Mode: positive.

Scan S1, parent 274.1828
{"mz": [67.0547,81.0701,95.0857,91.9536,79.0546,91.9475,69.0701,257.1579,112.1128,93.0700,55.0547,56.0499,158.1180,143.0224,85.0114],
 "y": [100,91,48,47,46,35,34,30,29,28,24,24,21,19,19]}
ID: Level 4: C14H27NO2S | [M+H]+. RT 422 s. CE 53.
Annotated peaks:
257.1579 C14H25O2S+ (NH3 lost)
158.1180 C8H16NO2+
112.1128 C7H14N+
95.0857 C7H11+
93.0700 C7H9+
85.0114 C4H5S+
81.0701 C6H9+
79.0546 C6H7+
69.0701 C5H9+
67.0547 C5H7+
56.0499 C3H6N+
55.0547 C4H7+

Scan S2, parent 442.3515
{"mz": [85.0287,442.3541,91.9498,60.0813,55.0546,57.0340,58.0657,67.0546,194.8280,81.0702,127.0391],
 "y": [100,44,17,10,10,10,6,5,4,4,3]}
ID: Fragments are those of a acylcarnitine. Mass fits CAR 18:1;O, C25H47NO5, as [M+H]+. RT 422 s. CE 53.
Annotated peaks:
442.3541 C25H48NO5+ precursor
85.0287 C4H5O2+
81.0702 C6H9+
67.0546 C5H7+
60.0813 C3H10N+
58.0657 C3H8N+
57.0340 C3H5O+
55.0546 C4H7+

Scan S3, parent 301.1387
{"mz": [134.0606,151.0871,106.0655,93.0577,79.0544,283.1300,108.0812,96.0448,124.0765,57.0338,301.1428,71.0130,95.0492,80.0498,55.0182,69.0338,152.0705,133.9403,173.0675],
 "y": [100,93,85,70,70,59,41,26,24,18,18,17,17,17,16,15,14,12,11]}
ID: C13H21N2O6+; most likely C13H20N2O6 as [M+H]+. No structure assigned. RT 425 s. CE 53.
Annotated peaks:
301.1428 C13H21N2O6+ precursor
283.1300 C13H19N2O5+ (H2O lost)
152.0705 C8H10NO2+
151.0871 C8H11N2O+
134.0606 C8H8NO+
124.0765 C7H10NO+
108.0812 C7H10N+
106.0655 C7H8N+
96.0448 C5H6NO+
95.0492 C6H7O+
93.0577 C6H7N+•
80.0498 C5H6N+
79.0544 C6H7+
71.0130 C3H3O2+
69.0338 C4H5O+
57.0338 C3H5O+
55.0182 C3H3O+

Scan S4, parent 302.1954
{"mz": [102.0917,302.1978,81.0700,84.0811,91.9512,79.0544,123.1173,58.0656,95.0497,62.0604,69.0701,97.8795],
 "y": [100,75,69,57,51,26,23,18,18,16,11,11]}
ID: C15H28NO5+; most likely C15H27NO5 as [M+H]+. No structure assigned. RT 425 s. CE 53.
Annotated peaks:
302.1978 C15H28NO5+ precursor
123.1173 C9H15+
102.0917 C5H12NO+
95.0497 C6H7O+
84.0811 C5H10N+
81.0700 C6H9+
79.0544 C6H7+
69.0701 C5H9+
62.0604 C2H8NO+
58.0656 C3H8N+
Possible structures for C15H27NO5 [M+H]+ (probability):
CC1(C)CC(OC(=O)CCC(=O)O)CC(C)(C)N1CCO: 0.43
something else: 0.57

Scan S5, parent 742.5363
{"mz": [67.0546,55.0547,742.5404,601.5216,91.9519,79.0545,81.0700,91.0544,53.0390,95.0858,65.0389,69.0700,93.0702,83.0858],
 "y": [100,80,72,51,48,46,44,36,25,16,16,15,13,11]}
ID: PE 36:3, C41H76NO8P, [M+H]+; phosphatidylethanolamine by its class-specific fragments. RT 426 s. CE 53.
Annotated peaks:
742.5404 C41H77NO8P+ precursor
601.5216 C39H69O4+
95.0858 C7H11+
93.0702 C7H9+
91.0544 C7H7+
83.0858 C6H11+
81.0700 C6H9+
79.0545 C6H7+
69.0700 C5H9+
67.0546 C5H7+
65.0389 C5H5+
55.0547 C4H7+
53.0390 C4H5+

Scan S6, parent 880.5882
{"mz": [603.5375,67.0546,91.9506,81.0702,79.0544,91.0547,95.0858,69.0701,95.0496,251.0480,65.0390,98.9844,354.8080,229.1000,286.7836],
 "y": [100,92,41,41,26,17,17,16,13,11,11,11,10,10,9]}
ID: [M+NH4]+ of PI 36:2, C45H83O13P (rule-based lipid annotation). RT 426 s. CE 53.
Annotated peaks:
603.5375 C39H71O4+
251.0480 C12H12O4P+
229.1000 C11H18O3P+
98.9844 H4O4P+
95.0858 C7H11+
95.0496 C6H7O+
91.0547 C7H7+
81.0702 C6H9+
79.0544 C6H7+
69.0701 C5H9+
67.0546 C5H7+
65.0390 C5H5+

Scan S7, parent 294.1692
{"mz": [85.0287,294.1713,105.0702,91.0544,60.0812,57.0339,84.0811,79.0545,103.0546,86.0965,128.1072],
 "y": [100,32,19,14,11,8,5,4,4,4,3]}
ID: The ion is C16H24NO4+. Class: Fatty Acyls. RT 429 s. CE 53.
Annotated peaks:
294.1713 C16H24NO4+ precursor
105.0702 C8H9+
91.0544 C7H7+
85.0287 C4H5O2+
84.0811 C5H10N+
79.0545 C6H7+
60.0812 C3H10N+
57.0339 C3H5O+

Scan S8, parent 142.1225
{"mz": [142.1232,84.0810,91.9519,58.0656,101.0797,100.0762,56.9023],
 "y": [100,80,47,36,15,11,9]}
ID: The ion is C8H16NO+. RT 429 s. CE 53.
Annotated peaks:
142.1232 C8H16NO+ precursor
100.0762 C5H10NO+ (C3H6 lost)
84.0810 C5H10N+ (C3H6O lost)
58.0656 C3H8N+ (C5H8O lost)

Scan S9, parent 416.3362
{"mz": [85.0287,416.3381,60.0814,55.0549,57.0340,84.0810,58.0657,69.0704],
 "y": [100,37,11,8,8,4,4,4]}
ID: acylcarnitine; CAR 16:0;O; C23H45NO5; [M+H]+. RT 429 s. CE 53.
Annotated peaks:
416.3381 C23H46NO5+ precursor
85.0287 C4H5O2+
60.0814 C3H10N+
57.0340 C3H5O+
55.0549 C4H7+

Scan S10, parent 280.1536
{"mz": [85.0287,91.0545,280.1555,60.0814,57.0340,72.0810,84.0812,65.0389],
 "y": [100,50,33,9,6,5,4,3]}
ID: C15H22NO4, [M]+: Phenylacetyl-carnitine or an isomer (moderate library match). C[N+](C)(C)CC(CC(=O)O)OC(=O)Cc1ccccc1. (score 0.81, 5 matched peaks). RT 438 s. CE 53.
Annotated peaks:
280.1555 C15H22NO4+ precursor
91.0545 C7H7+
85.0287 C4H5O2+
60.0814 C3H10N+

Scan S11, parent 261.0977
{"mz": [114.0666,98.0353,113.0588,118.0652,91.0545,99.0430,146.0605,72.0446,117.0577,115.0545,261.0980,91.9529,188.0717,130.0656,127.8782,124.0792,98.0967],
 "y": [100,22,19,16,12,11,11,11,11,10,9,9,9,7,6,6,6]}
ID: C12H13N4O3+; most likely C12H12N4O3 as [M+H]+. No structure assigned. RT 442 s. CE 53.
Annotated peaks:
261.0980 C12H13N4O3+ precursor
188.0717 C11H10NO2+ (CH3N3O lost)
146.0605 C9H8NO+
130.0656 C9H8N+
118.0652 C8H8N+
117.0577 C8H7N+•
115.0545 C9H7+
114.0666 C4H8N3O+
98.0353 C3H4N3O+
91.0545 C7H7+
72.0446 C3H6NO+
Possible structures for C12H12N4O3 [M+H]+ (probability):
Cn1c(N)nc(O)c1C1(O)C(=O)Nc2ccccc21: 0.15
something else: 0.85

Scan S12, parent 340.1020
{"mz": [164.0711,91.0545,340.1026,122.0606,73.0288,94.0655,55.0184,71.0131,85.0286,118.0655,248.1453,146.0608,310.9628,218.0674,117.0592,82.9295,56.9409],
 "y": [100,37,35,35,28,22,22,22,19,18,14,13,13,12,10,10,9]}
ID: The ion is C15H18NO8+. Class: Organooxygen compounds. RT 442 s. CE 53.
Annotated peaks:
340.1026 C15H18NO8+ precursor
218.0674 C8H12NO6+
164.0711 C9H10NO2+
146.0608 C9H8NO+
122.0606 C7H8NO+
118.0655 C8H8N+
94.0655 C6H8N+
91.0545 C7H7+
85.0286 C4H5O2+
73.0288 C3H5O2+
71.0131 C3H3O2+
55.0184 C3H3O+

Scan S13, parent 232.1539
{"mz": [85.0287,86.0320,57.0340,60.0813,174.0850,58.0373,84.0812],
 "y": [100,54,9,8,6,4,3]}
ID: C11H21NO4, seen as [M+H]+: CAR 4:0. The spectrum gives chain length, not branching or attachment site. Compound class: acylcarnitine. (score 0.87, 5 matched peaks). RT 445 s. CE 53.
Annotated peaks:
85.0287 C4H5O2+
84.0812 C5H10N+
60.0813 C3H10N+
57.0340 C3H5O+

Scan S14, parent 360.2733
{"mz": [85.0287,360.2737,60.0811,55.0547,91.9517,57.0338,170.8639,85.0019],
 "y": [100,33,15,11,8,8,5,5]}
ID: acylcarnitine; CAR 12:0;O; C19H37NO5; [M+H]+. RT 445 s. CE 53.
Annotated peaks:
360.2737 C19H38NO5+ precursor
85.0287 C4H5O2+
60.0811 C3H10N+
57.0338 C3H5O+
55.0547 C4H7+

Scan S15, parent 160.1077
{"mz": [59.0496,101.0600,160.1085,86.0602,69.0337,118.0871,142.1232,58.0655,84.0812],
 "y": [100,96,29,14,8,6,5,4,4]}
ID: C6H14N3O2+; most likely C6H13N3O2 as [M+H]+. No structure assigned. Class: Carboxylic acids and derivatives. RT 448 s. CE 53.
Annotated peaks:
160.1085 C6H14N3O2+ precursor
118.0871 C5H12NO2+ (CH2N2 lost)
101.0600 C5H9O2+ (CH5N3 lost)
86.0602 C4H8NO+ (C2H6N2O lost)
84.0812 C5H10N+ (CH4N2O2 lost)
69.0337 C4H5O+ (C2H9N3O lost)
59.0496 C3H7O+
58.0655 C3H8N+
Possible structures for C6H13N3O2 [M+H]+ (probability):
Guanidinobutyric acid methyl ester, COC(=O)CCCNC(=N)N: 0.49
something else: 0.51

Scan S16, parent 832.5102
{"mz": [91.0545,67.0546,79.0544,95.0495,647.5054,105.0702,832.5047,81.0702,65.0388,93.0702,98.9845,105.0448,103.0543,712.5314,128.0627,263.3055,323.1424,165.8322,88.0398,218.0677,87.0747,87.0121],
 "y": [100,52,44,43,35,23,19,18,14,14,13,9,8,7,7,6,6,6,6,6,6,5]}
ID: PS 40:8, C46H74NO10P, [M+H]+; phosphatidylserine by its class-specific fragments. RT 448 s. CE 53.
Annotated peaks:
647.5054 C43H67O4+
323.1424 C17H24O4P+
105.0702 C8H9+
103.0543 C8H7+
98.9845 H4O4P+
95.0495 C6H7O+
93.0702 C7H9+
91.0545 C7H7+
88.0398 C3H6NO2+
81.0702 C6H9+
79.0544 C6H7+
67.0546 C5H7+
65.0388 C5H5+

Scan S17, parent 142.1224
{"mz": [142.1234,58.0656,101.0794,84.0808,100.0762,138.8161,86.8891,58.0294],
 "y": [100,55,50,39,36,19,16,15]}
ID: The ion is C8H16NO+. RT 451 s. CE 53.
Annotated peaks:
142.1234 C8H16NO+ precursor
100.0762 C5H10NO+ (C3H6 lost)
84.0808 C5H10N+ (C3H6O lost)
58.0656 C3H8N+ (C5H8O lost)
58.0294 C2H4NO+ (C6H12 lost)

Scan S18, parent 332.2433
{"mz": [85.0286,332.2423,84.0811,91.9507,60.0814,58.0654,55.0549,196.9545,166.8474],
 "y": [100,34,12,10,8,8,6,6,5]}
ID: CAR 10:0;O, C17H33NO5, [M+H]+; acylcarnitine by its class-specific fragments. RT 458 s. CE 53.
Annotated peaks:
332.2423 C17H34NO5+ precursor
85.0286 C4H5O2+
84.0811 C5H10N+
60.0814 C3H10N+
58.0654 C3H8N+
55.0549 C4H7+

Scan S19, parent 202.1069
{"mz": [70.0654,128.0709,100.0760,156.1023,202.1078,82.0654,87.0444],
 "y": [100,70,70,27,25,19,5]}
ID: The ion is C9H16NO4+. Class: Carboxylic acids and derivatives. RT 461 s. CE 53.
Annotated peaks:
202.1078 C9H16NO4+ precursor
156.1023 C8H14NO2+ (CH2O2 lost)
128.0709 C6H10NO2+ (C3H6O2 lost)
100.0760 C5H10NO+
87.0444 C4H7O2+
82.0654 C5H8N+
70.0654 C4H8N+

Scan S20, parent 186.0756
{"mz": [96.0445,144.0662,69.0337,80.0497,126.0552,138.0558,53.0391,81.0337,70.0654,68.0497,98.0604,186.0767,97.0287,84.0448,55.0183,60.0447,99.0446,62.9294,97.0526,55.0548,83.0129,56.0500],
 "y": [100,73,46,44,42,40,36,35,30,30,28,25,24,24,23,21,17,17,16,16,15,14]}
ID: The ion is C8H12NO4+. RT 464 s. CE 53.
Annotated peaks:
186.0767 C8H12NO4+ precursor
144.0662 C6H10NO3+ (C2H2O lost)
138.0558 C7H8NO2+ (CH4O2 lost)
126.0552 C6H8NO2+ (C2H4O2 lost)
99.0446 C5H7O2+ (C3H5NO2 lost)
98.0604 C5H8NO+ (C3H4O3 lost)
97.0287 C5H5O2+ (C3H7NO2 lost)
96.0445 C5H6NO+ (C3H6O3 lost)
84.0448 C4H6NO+
83.0129 C4H3O2+
81.0337 C5H5O+
80.0497 C5H6N+
70.0654 C4H8N+
69.0337 C4H5O+
68.0497 C4H6N+
60.0447 C2H6NO+
56.0500 C3H6N+
55.0548 C4H7+
55.0183 C3H3O+
53.0391 C4H5+

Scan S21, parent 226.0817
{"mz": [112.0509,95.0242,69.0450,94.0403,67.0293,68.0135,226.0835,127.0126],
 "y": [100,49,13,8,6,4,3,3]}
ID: The ion is C9H12N3O4+. Class: Diazines. RT 468 s. CE 53.
Annotated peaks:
226.0835 C9H12N3O4+ precursor
112.0509 C4H6N3O+
95.0242 C4H3N2O+
94.0403 C4H4N3+
69.0450 C3H5N2+
67.0293 C3H3N2+

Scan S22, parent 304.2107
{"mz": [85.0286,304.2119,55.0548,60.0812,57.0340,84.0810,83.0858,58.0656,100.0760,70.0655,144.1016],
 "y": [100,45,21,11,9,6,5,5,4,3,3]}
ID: [M+H]+ of CAR 8:0;O, C15H29NO5 (rule-based lipid annotation). RT 472 s. CE 53.
Annotated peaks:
304.2119 C15H30NO5+ precursor
100.0760 C5H10NO+
85.0286 C4H5O2+
84.0810 C5H10N+
83.0858 C6H11+
60.0812 C3H10N+
58.0656 C3H8N+
57.0340 C3H5O+
55.0548 C4H7+

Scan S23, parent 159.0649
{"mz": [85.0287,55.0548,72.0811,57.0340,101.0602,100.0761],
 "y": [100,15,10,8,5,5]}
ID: The ion is C7H11O4+. RT 478 s. CE 53.
Annotated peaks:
101.0602 C5H9O2+ (C2H2O2 lost)
85.0287 C4H5O2+ (C3H6O2 lost)
57.0340 C3H5O+
55.0548 C4H7+

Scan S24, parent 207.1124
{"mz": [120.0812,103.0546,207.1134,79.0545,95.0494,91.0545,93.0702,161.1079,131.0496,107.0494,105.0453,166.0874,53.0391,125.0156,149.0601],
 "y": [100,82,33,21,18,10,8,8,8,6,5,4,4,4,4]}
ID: C11H15N2O2+; most likely C11H14N2O2 as [M+H]+. No structure assigned. Class: Carboxylic acids and derivatives. RT 481 s. CE 53.
Annotated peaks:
207.1134 C11H15N2O2+ precursor
166.0874 C9H12NO2+ (C2H3N lost)
161.1079 C10H13N2+ (CH2O2 lost)
131.0496 C9H7O+ (C2H8N2O lost)
120.0812 C8H10N+ (C3H5NO2 lost)
107.0494 C7H7O+
105.0453 C6H5N2+
103.0546 C8H7+
95.0494 C6H7O+
93.0702 C7H9+
91.0545 C7H7+
79.0545 C6H7+
53.0391 C4H5+
Possible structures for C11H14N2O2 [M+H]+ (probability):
CC(N)=NC(Cc1ccccc1)C(=O)O (in silico): 0.17
something else: 0.83

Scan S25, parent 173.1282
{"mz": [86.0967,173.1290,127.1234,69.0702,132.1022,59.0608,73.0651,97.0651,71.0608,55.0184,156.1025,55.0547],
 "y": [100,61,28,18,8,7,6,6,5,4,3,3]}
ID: C8H17N2O2+; most likely C8H16N2O2 as [M+H]+. No structure assigned. Class: Carboxylic acids and derivatives. RT 484 s. CE 53.
Annotated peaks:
173.1290 C8H17N2O2+ precursor
132.1022 C6H14NO2+ (C2H3N lost)
127.1234 C7H15N2+ (CH2O2 lost)
97.0651 C6H9O+ (C2H8N2O lost)
86.0967 C5H12N+ (C3H5NO2 lost)
73.0651 C4H9O+
71.0608 C3H7N2+
69.0702 C5H9+
59.0608 C2H7N2+
Possible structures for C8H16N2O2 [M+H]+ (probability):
CC(N)=NC(CC(C)C)C(=O)O (in silico): 0.13
something else: 0.87

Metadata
Source: Rattus norvegicus
Instrument: Thermo Q Exactive Orbitrap
Time: 3 weeks treatment
Dose: 15 mg/kg/day
Health: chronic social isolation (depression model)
Treatment: fluoxetine
Material: serum
Sample: group: Chronic social isolation
Study: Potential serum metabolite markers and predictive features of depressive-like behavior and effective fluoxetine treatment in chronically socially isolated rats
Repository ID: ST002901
